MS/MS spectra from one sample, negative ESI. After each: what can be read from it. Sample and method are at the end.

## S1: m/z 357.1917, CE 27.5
> 33 % | 59.014 [C2H3O2-]
8–33 % | 71.014 [C3H3O2-]
≤ 8 % | 70.016 83.014 85.030 [C4H5O2-] 101.024 161.046
Call: Ion C18H29O7-, likely [M-H]- of C18H30O7; structure open. Confidence 0.95.

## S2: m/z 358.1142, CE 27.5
> 33 % | 108.082 [C7H10N-] 152.072 [C8H10NO2-] 196.061 [C9H10NO4-]
8–33 % | 166.087 [C9H12NO2-] 194.082 [C10H12NO3-] 238.072 [C11H12NO5-] 241.144 358.113 [C15H20NO9- precursor]
≤ 8 % | 59.014 [C2H3O2-] 211.134 [C12H19O3-]
Call: Ion C15H20NO9-, likely [M-H]- of C15H21NO9; structure open. Confidence 0.97.

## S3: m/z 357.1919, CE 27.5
> 33 % | 59.014 [C2H3O2-]
≤ 8 % | 108.022 109.030 [C6H5O2-] 121.030 [C7H5O2-] 123.009 123.045 124.016 223.134
Call: Composition C18H29O7-; not identified further. Confidence 0.99.

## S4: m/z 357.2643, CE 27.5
> 33 % | 357.264 [C20H37O5- precursor]
8–33 % | 57.034 [C3H5O-] 85.066 [C5H9O-] 211.170 [C13H23O2-] 237.222 [C16H29O-] 297.243
≤ 8 % | 59.014 [C2H3O2-] 143.108 [C8H15O2-] 239.202 [C15H27O2-] 313.275 [C19H37O3- (loss of CO2)]
Call: Composition C20H37O5-; not identified further. Confidence 1.00.

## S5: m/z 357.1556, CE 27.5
> 33 % | 59.014 [C2H3O2-] 153.092 [C9H13O2-]
8–33 % | 71.014 [C3H3O2-] 125.097 [C8H13O-]
≤ 8 % | 73.030 85.029 [C4H5O2-] 101.024 137.061 154.095 203.056 [C8H11O6-]
Call: Ion C17H25O8-, likely [M-H]- of C17H26O8; structure open. Confidence 0.98.

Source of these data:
Organism listed for the study: Boehmeria nivea
Instrument: Q Exactive
Title: Reference metabolome of Boehmeria nivea, several tissues, redundant spectra removed
